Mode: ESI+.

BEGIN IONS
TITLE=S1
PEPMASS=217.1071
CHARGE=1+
55.055 15 C4H7+
83.050 27 C5H7O+
89.060 13 C4H9O2+
101.060 19 C5H9O2+
111.044 70 C6H7O2+
127.075 9 C7H11O2+ loss of C3H6O3
129.055 14 C6H9O3+ loss of C4H8O2
143.086 8
155.070 100 C8H11O3+ loss of C2H6O2
171.080 10
171.117 8
173.081 62 C8H13O4+ loss of C2H4O
189.103 6
217.107 35 C10H17O5+ precursor
END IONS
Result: Ion C10H17O5+, likely [M+H]+ of C10H16O5; structure open. Observed at 2.8 min.
Chance of each structure: Lactone G (AA-DEG), O=C1CCCCC(=O)OCCOCCO1 as [M+H]+: 30%; bis(2-hydroxyethyl) hexanedioate, O=C(CCCCC(=O)OCCO)OCCO as [M+H-H2O]+: 14%; not listed: 56%

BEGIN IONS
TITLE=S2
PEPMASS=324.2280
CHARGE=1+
74.097 20 C4H12N+
82.066 14 C5H8N+
98.060 4
98.097 4
100.076 4 C5H10NO+
110.060 92 C6H8NO+
128.071 5 C6H10NO2+
180.138 100 C11H18NO+
197.165 15 C11H21N2O+
260.092 4
278.104 5
306.097 4
306.133 5
307.201 24
END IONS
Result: Ion formula C17H30N3O3+; adduct and structure open. Observed at 3.0 min.

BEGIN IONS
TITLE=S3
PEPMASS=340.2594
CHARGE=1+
69.071 9 C5H9+
74.097 18 C4H12N+
96.081 31 C6H10N+
113.107 10 C6H13N2+
114.092 50 C6H12NO+
196.133 4
209.165 21 C12H21N2O+
210.112 3 C11H16NO3+
226.191 3 C12H24N3O+
227.175 15 C12H23N2O2+
228.160 10 C12H22NO3+
322.128 5
322.248 12
340.259 100 C18H34N3O3+ precursor
END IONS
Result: Ion formula C18H34N3O3+; adduct and structure open. Likely class: Lactams. Observed at 3.0 min.

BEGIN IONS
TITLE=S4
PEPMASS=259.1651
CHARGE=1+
55.055 11 C4H7+
60.045 13 C2H6NO+
72.045 40 C3H6NO+
83.086 32 C6H11+
100.040 36 C4H6NO2+
100.112 100 C6H14N+
114.092 16 C6H12NO+
125.059 6 C7H9O2+
142.123 95 C8H16NO+
159.149 27 C8H19N2O+
182.118 35 C10H16NO2+ loss of C2H7NO2
199.144 99 C10H19N2O2+ loss of C2H4O2
200.128 14 C10H18NO3+ loss of C2H5NO
241.155 69 C12H21N2O3+ loss of H2O
END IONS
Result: Ion C12H23N2O4+, likely [M+H]+ of C12H22N2O4; structure open. Observed at 2.5 min.
Chance of each structure for C12H22N2O4 [M+H]+: CC(=O)NCCCCCCNC(=O)CCC(=O)O (in silico): 17%; not listed: 83%

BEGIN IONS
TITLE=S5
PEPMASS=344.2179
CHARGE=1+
74.097 16 C4H12N+
83.086 24 C6H11+
100.040 54 C4H6NO2+
100.112 27 C6H14N+
128.071 14 C6H10NO2+
182.118 100 C10H16NO2+
182.154 22 C11H20NO+
199.144 14 C10H19N2O2+
200.128 25 C10H18NO3+
210.149 41 C12H20NO2+
217.155 10 C10H21N2O3+
309.181 28
326.207 9
327.191 23
END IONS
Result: Ion C16H30N3O5+, likely [M+H]+ of C16H29N3O5; structure open. Observed at 2.7 min.

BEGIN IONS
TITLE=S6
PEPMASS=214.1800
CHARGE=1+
69.070 39 C5H9+
79.055 3 C6H7+
87.081 3
95.049 2
96.081 3 C6H10N+
97.065 12 C6H9O+
114.092 31 C6H12NO+
129.091 26 C7H13O2+ loss of C5H11N
131.930 2
141.000 3
146.117 20 C7H16NO2+ loss of C5H8
149.940 3
154.086 1
214.180 100 C12H24NO2+ precursor
END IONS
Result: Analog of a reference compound (O=C(O)CCCCCNC1CCCC1); mass difference +14.0157, +CH2. (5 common, 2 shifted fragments) That gives C12H23NO2 ([M+H]+). Suggests one more CH2 (methylated form or homolog). The link is tentative. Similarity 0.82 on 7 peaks. Observed at 2.5 min.

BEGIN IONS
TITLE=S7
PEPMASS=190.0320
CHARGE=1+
54.035 62 C3H4N+
91.055 3
109.011 31 C6H5S+ loss of C4H3NO
130.065 4 C9H8N+ loss of COS
135.026 11 C8H7S+ loss of C2HNO
135.998 12 C7H4OS+•
137.006 100 C7H5OS+ loss of C3H3N
162.001 4
162.037 33 C9H8NS+ loss of CO
162.091 3
163.021 5 C9H7OS+ loss of HCN
166.943 7
172.022 9 C10H6NS+ loss of H2O
190.032 35 C10H8NOS+ precursor
END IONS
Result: Ion formula C10H8NOS+; adduct and structure open. Observed at 3.0 min.
Chance of each structure: 2-(2-cyanoethylsulfanyl)benzoic acid, N#CCCSc1ccccc1C(=O)O as [M+H-H2O]+: 30%; 4-oxo-2,3-dihydrothiochromene-3-carbonitrile, N#CC1CSc2ccccc2C1=O as [M+H]+: 4%; not listed: 66%

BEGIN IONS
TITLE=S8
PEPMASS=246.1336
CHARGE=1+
55.055 4 C4H7+
83.050 5 C5H7O+
86.061 100 C4H8NO+
87.045 4
104.071 6 C4H10NO2+
111.044 23 C6H7O2+
115.076 12 C6H11O2+
129.055 5 C6H9O3+
143.070 7 C7H11O3+
150.091 11 C9H12NO+ loss of C2H8O4
161.081 4
178.086 12 C10H12NO2+ loss of CH8O3
186.112 7 C9H16NO3+ loss of C2H4O2
196.097 3
END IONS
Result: Ion C11H20NO5+, likely [M+H]+ of C11H19NO5; structure open. Likely class: Carboxylic acids and derivatives. Observed at 2.9 min.
Chance of each structure for C11H19NO5 [M+H]+: O=C(O)CCCCCC(=O)NCCCC(=O)O (in silico): 20%; not listed: 80%

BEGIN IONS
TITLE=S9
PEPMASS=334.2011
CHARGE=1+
74.097 11 C4H12N+
96.081 2 C6H10N+
119.086 1 C9H11+
122.060 3 C7H8NO+
124.112 6 C8H14N+
138.128 1
218.877 4
244.205 1
288.126 2
288.196 2 C18H26NO2+ loss of CH2O2
290.210 1
316.121 2
316.191 31 C19H26NO3+ loss of H2O
334.201 100 C19H28NO4+ precursor
END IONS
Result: Ion C19H28NO4+, likely [M+H]+ of C19H27NO4; structure open. Observed at 3.1 min.

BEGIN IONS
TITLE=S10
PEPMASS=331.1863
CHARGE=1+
74.097 11 C4H12N+
86.061 100 C4H8NO+
100.076 7 C5H10NO+
101.060 14 C5H9O2+
111.044 6 C6H7O2+
150.091 23 C9H12NO+
152.107 6 C9H14NO+
178.086 40 C10H12NO2+
186.112 4
196.097 9 C10H14NO3+
228.123 11 C11H18NO4+
239.107 4
285.113 4
313.160 9
END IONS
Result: Ion C15H27N2O6+, likely [M+H]+ of C15H26N2O6; structure open. Likely class: Carboxylic acids and derivatives. Observed at 2.9 min.

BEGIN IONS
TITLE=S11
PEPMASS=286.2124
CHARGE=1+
60.045 7 C2H6NO+
72.045 19 C3H6NO+
83.086 9 C6H11+
100.076 6 C5H10NO+
100.112 44 C6H14N+
111.044 5 C6H7O2+
128.071 7 C6H10NO2+
142.123 100 C8H16NO+
159.149 19 C8H19N2O+
182.154 5 C11H20NO+
210.149 19 C12H20NO2+ loss of C2H8N2O
228.159 10 C12H22NO3+ loss of C2H6N2
269.186 29 C14H25N2O3+ loss of NH3
286.213 4 C14H28N3O3+ precursor
END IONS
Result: Ion formula C14H28N3O3+; adduct and structure open. Observed at 2.6 min.

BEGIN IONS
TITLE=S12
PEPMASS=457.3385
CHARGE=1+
74.097 11 C4H12N+
83.086 9 C6H11+
100.040 15 C4H6NO2+
100.112 96 C6H14N+
115.039 7 C5H7O3+
182.118 46 C10H16NO2+
209.165 20 C12H21N2O+
210.148 10 C12H20NO2+
214.144 13 C11H20NO3+
227.176 9 C12H23N2O2+
231.170 8 C11H23N2O3+
309.180 8
425.311 10
457.338 100 C23H45N4O5+ precursor
END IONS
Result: Ion C23H45N4O5+, likely [M+H]+ of C23H44N4O5; structure open. Likely class: Carboxylic acids and derivatives. Observed at 2.9 min.
Chance of each structure for C23H44N4O5 [M+H]+: COC(=O)CCC(=O)NCCCCCCNC(=O)CCCCC(=O)NCCCCCCN (in silico): 16%; not listed: 84%

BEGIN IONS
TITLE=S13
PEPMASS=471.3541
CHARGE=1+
96.081 11 C6H10N+
100.112 28 C6H14N+
114.092 43 C6H12NO+
209.165 20 C12H21N2O+
210.149 15 C12H20NO2+
227.175 17 C12H23N2O2+
228.159 26 C12H22NO3+
245.186 14 C12H25N2O3+
322.249 6 C18H32N3O2+
340.260 7 C18H34N3O3+
341.243 9 C18H33N2O4+
358.270 17 C18H36N3O4+
453.343 14 C24H45N4O4+ loss of H2O
471.354 100 C24H47N4O5+ precursor
END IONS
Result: Ion C24H47N4O5+, likely [M+H]+ of C24H46N4O5; structure open. Likely class: Fatty Acyls. Observed at 3.0 min.

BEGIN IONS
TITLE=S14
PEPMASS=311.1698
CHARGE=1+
59.050 49 C3H7O+
74.097 8
89.060 40 C4H9O2+
117.055 100 C5H9O3+
133.086 8 C6H13O3+
161.096 7 C11H13O+
163.075 7 C10H11O2+
173.096 7
177.090 8 C11H13O2+
191.106 8
201.091 8
205.086 7
219.102 7
265.111 7
END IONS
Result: Ion C13H27O8+, likely [M+H]+ of C13H26O8; structure open. Observed at 3.0 min.
Chance of each structure for C13H26O8 [M+H]+: COC(=O)COCCOCCOCCOCCOCCO: 15%; not listed: 85%

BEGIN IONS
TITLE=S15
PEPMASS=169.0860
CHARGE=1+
67.055 11 C5H7+
69.034 32 C4H5O+
81.070 33 C6H9+ loss of C3H4O3
85.065 12 C5H9O+ loss of C4H4O2
95.049 10 C6H7O+ loss of C3H6O2
95.086 31 C7H11+ loss of C2H2O3
99.081 14 C6H11O+ loss of C3H2O2
109.065 75 C7H9O+ loss of C2H4O2
111.044 100 C6H7O2+ loss of C3H6O
123.081 74 C8H11O+ loss of CH2O2
127.076 59 C7H11O2+ loss of C2H2O
141.091 23 C8H13O2+ loss of CO
151.075 31 C9H11O2+ loss of H2O
169.086 56 C9H13O3+ precursor
END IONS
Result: Ion formula C9H13O3+; adduct and structure open. Observed at 2.8 min.
Chance of each structure for C9H12O3 [M+H]+: 3-methyl-2-(3-oxobutyl)-2H-furan-5-one, CC(=O)CCC1OC(=O)C=C1C: 18%; Epoxyoxophorone, CC1(C)CC(=O)C2OC2(C)C1=O: 4%; 2-(3-oxobutyl)cyclopentane-1,3-dione, CC(=O)CCC1C(=O)CCC1=O: 3%; CC(=O)CCC1=C(C)COC1=O (in silico): 3%; not listed: 72%

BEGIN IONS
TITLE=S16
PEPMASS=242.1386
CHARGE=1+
55.055 8 C4H7+
73.065 5 C4H9O+
82.066 5 C5H8N+
83.050 5 C5H7O+
100.076 100 C5H10NO+
111.044 3
115.076 22 C6H11O2+
164.107 20 C10H14NO+ loss of C2H6O3
166.123 3
182.118 2
192.102 22 C11H14NO2+ loss of CH6O2
196.133 4
210.112 4 C11H16NO3+ loss of CH4O
214.144 14 C11H20NO3+ loss of CO
END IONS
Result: Ion formula C12H20NO4+; adduct and structure open. Observed at 2.7 min.

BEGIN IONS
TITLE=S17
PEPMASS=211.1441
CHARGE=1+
56.050 4 C3H6N+
69.034 3 C4H5O+
73.053 3
74.061 3 C3H8NO+
95.086 2 C7H11+
111.092 6 C6H11N2+
114.092 3 C6H12NO+ loss of C5H7NO
124.076 9 C7H10NO+ loss of C4H9NO
125.084 3
142.086 10 C7H12NO2+ loss of C4H7N
143.094 2
163.123 3 C10H15N2+ loss of CH4O2
181.134 12 C10H17N2O+ loss of CH2O
211.144 100 C11H19N2O2+ precursor
END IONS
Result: Best ion formula, uncertain: C11H19N2O2+. Observed at 2.8 min.

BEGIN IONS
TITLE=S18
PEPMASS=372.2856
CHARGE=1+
69.071 4 C5H9+
74.097 12 C4H12N+
96.081 6 C6H10N+
114.092 100 C6H12NO+
131.118 7 C6H15N2O+
146.117 4 C7H16NO2+
227.175 49 C12H23N2O2+
228.159 15 C12H22NO3+
242.175 9 C13H24NO3+
244.202 3
259.202 5 C13H27N2O3+
354.236 5
355.261 3
372.290 11 C19H38N3O4+ precursor
END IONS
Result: Ion C19H38N3O4+, likely [M+H]+ of C19H37N3O4; structure open. Observed at 3.1 min.

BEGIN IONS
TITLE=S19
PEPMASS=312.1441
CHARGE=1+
74.024 28 C2H4NO2+
74.097 36 C4H12N+
85.065 23 C5H9O+
147.080 21 C10H11O+
165.091 22 C10H13O2+
175.075 52 C11H11O2+
192.102 21 C11H14NO2+
206.117 17 C12H16NO2+
207.102 49 C12H15O3+
234.112 14 C13H16NO3+ loss of C2H6O3
238.107 16
266.138 50
294.096 19
312.144 100 C15H22NO6+ precursor
END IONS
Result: Ion C15H22NO6+, likely [M+H]+ of C15H21NO6; structure open. Observed at 2.8 min.
Chance of each structure for C15H21NO6 [M+H]+: Domoic acid, CC(=CC=CC(C)C(=O)O)C1CNC(C(=O)O)C1CC(=O)O: 40%; not listed: 60%

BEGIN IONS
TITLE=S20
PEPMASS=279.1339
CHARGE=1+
114.092 5 C6H12NO+
124.076 8 C7H10NO+
145.065 5 C10H9O+
173.096 6 C12H13O+
194.105 5
215.108 5
219.221 7
233.128 10
234.110 5
247.143 8
251.139 6 C13H19N2O3+ loss of CO
261.124 81 C14H17N2O3+ loss of H2O
262.105 5
279.134 100 C14H19N2O4+ precursor
END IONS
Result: Best ion formula, uncertain: C14H19N2O4+. Observed at 2.9 min.

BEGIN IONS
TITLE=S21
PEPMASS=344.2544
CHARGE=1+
69.071 8 C5H9+
74.097 22 C4H12N+
86.097 18 C5H12N+
96.081 9 C6H10N+
114.092 100 C6H12NO+
131.118 11 C6H15N2O+
168.138 6 C10H18NO+
196.133 12 C11H18NO2+
214.144 21 C11H20NO3+
227.176 11 C12H23N2O2+
241.155 8 C12H21N2O3+
244.202 11 C12H26N3O2+
326.244 13 C17H32N3O3+ loss of H2O
327.227 10
END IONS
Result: Ion C17H34N3O4+, likely [M+H]+ of C17H33N3O4; structure open. Observed at 2.7 min.

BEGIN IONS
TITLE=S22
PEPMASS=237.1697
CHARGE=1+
59.050 100 C3H7O+
103.076 18 C5H11O2+
105.071 6 C8H9+
119.085 8 C9H11+
121.065 7 C8H9O+
135.080 7 C9H11O+
145.101 6
149.059 6
149.096 10 C10H13O+ loss of CH12O4
163.075 10
173.096 6
177.091 8
191.070 10
191.106 9
END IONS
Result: Ion C11H25O5+, likely [M+H]+ of C11H24O5; structure open. Likely class: Organooxygen compounds. Observed at 3.0 min.

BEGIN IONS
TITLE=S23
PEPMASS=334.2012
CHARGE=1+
57.070 1 C4H9+
74.097 10 C4H12N+
83.049 1 C5H7O+
105.071 1 C8H9+
176.143 2 C12H18N+
190.160 1 C13H20N+
220.760 3
220.784 2
270.115 1
288.125 1
290.213 2 C18H28NO2+ loss of CO2
316.119 2
316.192 2 C19H26NO3+ loss of H2O
334.202 100 C19H28NO4+ precursor
END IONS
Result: Ion formula C19H28NO4+; adduct and structure open. Observed at 2.6 min.

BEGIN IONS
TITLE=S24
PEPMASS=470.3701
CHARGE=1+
74.097 17 C4H12N+
83.086 5 C6H11+
100.112 81 C6H14N+
128.071 9 C6H10NO2+
182.154 14 C11H20NO+
209.165 33 C12H21N2O+
210.149 44 C12H20NO2+
226.191 6
227.175 13 C12H23N2O2+
244.202 11 C12H26N3O2+
326.281 6 C18H36N3O2+
343.306 10
453.344 17 C24H45N4O4+ loss of NH3
470.370 100 C24H48N5O4+ precursor
END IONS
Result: Ion C24H48N5O4+, likely [M+H]+ of C24H47N5O4; structure open. Observed at 2.5 min.

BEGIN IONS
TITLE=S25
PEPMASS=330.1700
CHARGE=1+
74.097 17 C4H12N+
86.061 2 C4H8NO+
145.101 2 C11H13+
150.055 2 C8H8NO2+
164.071 2 C9H10NO2+
219.227 6
270.149 15 C17H20NO2+ loss of C2H4O2
284.165 2 C18H22NO2+ loss of CH2O2
294.150 2 C19H20NO2+ loss of 2 H2O
295.081 2
295.116 2
312.160 23 C19H22NO3+ loss of H2O
312.200 2
330.170 100 C19H24NO4+ precursor
END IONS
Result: Ion formula C19H24NO4+; adduct and structure open. Observed at 3.1 min.

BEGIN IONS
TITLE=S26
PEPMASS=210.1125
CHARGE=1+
55.055 8 C4H7+
82.066 7 C5H8N+
100.076 59 C5H10NO+
100.112 7
110.060 6 C6H8NO+
111.044 9 C6H7O2+ loss of C5H9NO
122.060 9 C7H8NO+ loss of C4H8O2
134.060 6 C8H8NO+ loss of C3H8O2
150.092 7 C9H12NO+ loss of C2H4O2
164.107 26 C10H14NO+ loss of CH2O2
178.086 100 C10H12NO2+ loss of CH4O
182.154 22
192.102 21 C11H14NO2+ loss of H2O
210.112 57 C11H16NO3+ precursor
END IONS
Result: Ion formula C11H16NO3+; adduct and structure open. Observed at 2.7 min.

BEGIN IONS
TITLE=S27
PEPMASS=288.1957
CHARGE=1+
56.010 2
74.097 3 C4H12N+
111.044 4 C6H7O2+
114.091 3 C6H12NO+
128.071 2 C6H10NO2+
138.091 2 C8H12NO+
149.060 3 C9H9O2+
150.128 45 C10H16N+
160.073 2
242.123 2
260.094 2
270.115 2
270.149 2
288.195 100 C18H26NO2+ precursor
END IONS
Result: Ion formula C18H26NO2+; adduct and structure open. Observed at 3.0 min.

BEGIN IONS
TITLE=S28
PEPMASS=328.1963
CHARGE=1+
59.050 41 C3H7O+
74.097 51
89.060 35 C4H9O2+
97.065 8 C6H9O+
103.039 10 C4H7O3+
103.075 17 C5H11O2+
117.055 100 C5H9O3+
133.086 11 C6H13O3+
175.956 8
222.112 9
264.008 31
282.020 8
293.102 11
310.129 10
END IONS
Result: Ion formula C13H30NO8+; adduct and structure open. Likely class: Carboxylic acids and derivatives. Observed at 3.0 min.

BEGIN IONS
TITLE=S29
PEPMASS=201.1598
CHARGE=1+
57.071 11 C4H9+
74.097 12 C4H12N+
85.065 5 C5H9O+
100.076 12 C5H10NO+
111.044 6
128.071 11 C6H10NO2+ loss of C4H11N
138.127 2
155.975 3
156.138 100 C9H18NO+ loss of CH3NO
177.956 3
184.133 93 C10H18NO2+ loss of NH3
END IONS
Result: Ion formula C10H21N2O2+; adduct and structure open. Likely class: Fatty Acyls. Observed at 2.9 min.

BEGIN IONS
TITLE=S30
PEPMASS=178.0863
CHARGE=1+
119.049 11 C8H7O+ loss of C2H5NO
132.044 6 C8H6NO+ loss of C2H6O
150.091 4
160.076 100 C10H10NO+ loss of H2O
178.086 42 C10H12NO2+ precursor
END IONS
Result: Ion formula C10H12NO2+; adduct and structure open. Observed at 2.9 min.

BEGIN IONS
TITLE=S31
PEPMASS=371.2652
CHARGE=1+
69.070 3
74.097 14 C4H12N+
96.081 7 C6H10N+
100.076 4 C5H10NO+
111.044 4
114.092 100 C6H12NO+
128.071 10 C6H10NO2+
131.118 9 C6H15N2O+
224.128 3
227.175 72 C12H23N2O2+
241.154 5 C12H21N2O3+
244.201 9
354.238 7
371.265 4 C18H35N4O4+ precursor
END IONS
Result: Ion C18H35N4O4+, likely [M+H]+ of C18H34N4O4; structure open. Observed at 2.6 min.
Chance of each structure for C18H34N4O4 [M+H]+: NC(=O)CCCCCNC(=O)CCCCC(=O)NCCCCCC(N)=O (in silico): 7%; NC(=O)CCCCCNC(=O)CCCCCNC(=O)CCCCC(N)=O (in silico): 4%; not listed: 89%

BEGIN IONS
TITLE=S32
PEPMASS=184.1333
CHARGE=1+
57.071 36 C4H9+
74.097 13 C4H12N+
82.066 3
83.050 3
85.065 5 C5H9O+ loss of C5H9NO
100.076 7 C5H10NO+ loss of C5H8O
110.060 6 C6H8NO+ loss of C4H10O
111.044 3
124.076 4 C7H10NO+ loss of C3H8O
138.128 6 C9H16N+ loss of CH2O2
152.071 3
156.138 100 C9H18NO+ loss of CO
166.122 3
184.133 14 C10H18NO2+ precursor
END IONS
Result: Ion formula C10H18NO2+; adduct and structure open. Observed at 2.9 min.

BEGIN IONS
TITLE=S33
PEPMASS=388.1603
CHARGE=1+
57.070 6 C4H9+
74.097 100
89.060 20 C4H9O2+
133.086 4 C6H13O3+
201.089 4
218.052 4
218.078 13
261.075 4
289.108 5 C16H17O5+ loss of CH9NO4
307.116 7
335.112 4
353.083 5
353.125 5
388.164 8 C17H26NO9+ precursor
END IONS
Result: Ion formula C17H26NO9+; adduct and structure open. Observed at 2.8 min.

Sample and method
Source given for the study: environmental samples
MS platform: Q Exactive
Sample: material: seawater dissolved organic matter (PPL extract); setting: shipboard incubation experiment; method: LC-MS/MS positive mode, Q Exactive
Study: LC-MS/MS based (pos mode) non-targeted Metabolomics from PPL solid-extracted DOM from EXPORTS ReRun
